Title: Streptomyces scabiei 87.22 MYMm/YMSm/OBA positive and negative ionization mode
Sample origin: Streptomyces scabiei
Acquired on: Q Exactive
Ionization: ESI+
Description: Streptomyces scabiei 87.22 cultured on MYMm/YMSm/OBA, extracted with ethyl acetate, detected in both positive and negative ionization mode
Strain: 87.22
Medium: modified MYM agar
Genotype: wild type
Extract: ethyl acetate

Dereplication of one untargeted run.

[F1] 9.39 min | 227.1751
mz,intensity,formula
72.0450,5,C3H6NO+ (C9H17NO lost)
83.0861,17,C6H11+ (C6H12N2O2 lost)
86.0969,100,C5H12N+ (C7H11NO2 lost)
97.1016,5,C7H13+ (C5H10N2O2 lost)
98.0968,6,C6H12N+ (C6H11NO2 lost)
101.0349,5,C3H5N2O2+ (C9H18 lost)
114.0915,15,C6H12NO+ (C6H11NO lost)
154.1589,26,C10H20N+ (C2H3NO2 lost)
182.1539,35,C11H20NO+ (CH3NO lost)
199.1804,16,C11H23N2O+ (CO lost)
227.1752,47,C12H23N2O2+ (precursor)
-> Composition C12H23N2O2+; not identified further.

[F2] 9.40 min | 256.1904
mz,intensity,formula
72.0450,6,C3H6NO+ (C11H20O2 lost)
83.0861,21,C6H11+ (C8H15NO3 lost)
97.1016,9,C7H13+ (C7H13NO3 lost)
100.0397,46,C4H6NO2+ (C10H20O lost)
120.0445,8,C7H6NO+ (C7H20O2 lost)
156.1746,12,C10H22N+ (C4H4O3 lost)
178.0320,15,
206.0270,12,
211.1440,6,
238.1800,100,C14H24NO2+ (H2O lost)
256.1906,7,C14H26NO3+ (precursor)
-> Ion C14H26NO3+, likely [M+H]+ of C14H25NO3; structure open.
Chance of each structure for C14H25NO3 [M+H]+: 0.16 C=CCCCCCCCCNC(=O)CCC(=O)O (in silico) | 0.84 other

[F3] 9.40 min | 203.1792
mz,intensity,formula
79.0548,5,C6H7+ (C9H16 lost)
81.0704,32,C6H9+ (C9H14 lost)
83.0860,2,C6H11+ (C9H12 lost)
91.0546,8,C7H7+ (C8H16 lost)
93.0703,14,C7H9+ (C8H14 lost)
95.0859,49,C7H11+ (C8H12 lost)
105.0702,36,C8H9+ (C7H14 lost)
107.0858,31,C8H11+ (C7H12 lost)
109.1014,30,C8H13+ (C7H10 lost)
119.0856,31,C9H11+ (C6H12 lost)
121.1013,13,C9H13+ (C6H10 lost)
123.1169,8,C9H15+ (C6H8 lost)
133.1012,26,C10H13+ (C5H10 lost)
135.1168,3,C10H15+ (C5H8 lost)
144.0807,41,
145.1012,3,C11H13+ (C4H10 lost)
147.1167,61,C11H15+ (C4H8 lost)
159.1167,2,C12H15+ (C3H8 lost)
161.1324,19,C12H17+ (C3H6 lost)
175.1481,10,C13H19+ (C2H4 lost)
203.1793,100,C15H23+ (precursor)
-> Composition C15H23+; not identified further.

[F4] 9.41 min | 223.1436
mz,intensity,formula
82.0657,35,C5H8N+ (C7H11NO2 lost)
128.0707,6,C6H10NO2+ (C6H9N lost)
138.1277,8,C9H16N+ (C3H3NO2 lost)
139.0865,5,C7H11N2O+ (C5H8O lost)
167.1542,31,C10H19N2+ (C2O2 lost)
177.1386,7,C11H17N2+ (CH2O2 lost)
195.1492,100,C11H19N2O+ (CO lost)
223.1441,43,C12H19N2O2+ (precursor)
-> Composition C12H19N2O2+; not identified further.

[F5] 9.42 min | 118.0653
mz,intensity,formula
72.0814,3,
77.0392,1,C6H5+ (C2H3N lost)
91.0547,14,C7H7+ (HCN lost)
95.0496,8,
105.0450,1,
118.0653,100,C8H8N+ (precursor)
-> Composition C8H8N+; not identified further. Possibly formed in the source.

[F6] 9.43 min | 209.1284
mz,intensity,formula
91.0546,2,C7H7+ (C4H10N2O2 lost)
93.0703,2,C7H9+ (C4H8N2O2 lost)
95.0859,2,C7H11+ (C4H6N2O2 lost)
105.0702,2,C8H9+ (C3H8N2O2 lost)
107.0858,13,C8H11+ (C3H6N2O2 lost)
121.0478,2,
135.0806,26,C9H11O+ (C2H6N2O lost)
135.0915,4,C8H11N2+ (C3H6O2 lost)
145.1011,3,
148.0993,2,
149.1071,8,C9H13N2+ (C2H4O2 lost)
150.1151,3,
163.0946,2,
163.1229,26,C10H15N2+ (CH2O2 lost)
164.1308,4,C10H16N2+•
167.1178,2,C9H15N2O+ (C2H2O lost)
179.0353,2,
191.1181,38,C11H15N2O+ (H2O lost)
194.1049,2,
209.1284,100,C11H17N2O2+ (precursor)
-> Composition C11H17N2O2+; not identified further.

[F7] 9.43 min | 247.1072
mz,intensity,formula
107.0494,10,C7H7O+ (C6H8N2O2 lost)
112.0633,11,
113.0711,6,C5H9N2O+ (C8H6O2 lost)
131.0491,6,C9H7O+ (C4H8N2O2 lost)
135.0803,5,C9H11O+ (C4H4N2O2 lost)
147.0439,5,C9H7O2+ (C4H8N2O lost)
148.0755,7,C9H10NO+ (C4H5NO2 lost)
150.0912,27,C9H12NO+ (C4H3NO2 lost)
160.0755,43,C10H10NO+ (C3H5NO2 lost)
188.0704,100,C11H10NO2+ (C2H5NO lost)
191.1177,20,C11H15N2O+ (C2O2 lost)
201.1021,4,C12H13N2O+ (CH2O2 lost)
204.0891,9,
219.1126,41,C12H15N2O2+ (CO lost)
229.0971,4,C13H13N2O2+ (H2O lost)
247.1075,88,C13H15N2O3+ (precursor)
-> Ion C13H15N2O3+, likely [M+H]+ of C13H14N2O3; structure open.

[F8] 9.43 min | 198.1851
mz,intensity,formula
72.0451,11,C3H6NO+ (C9H18 lost)
83.0861,64,C6H11+ (C6H13NO lost)
97.1016,21,C7H13+ (C5H11NO lost)
156.1747,100,C10H22N+ (C2H2O lost)
198.1852,39,C12H24NO+ (precursor)
-> Ion C12H24NO+, likely [M+H]+ of C12H23NO; structure open.
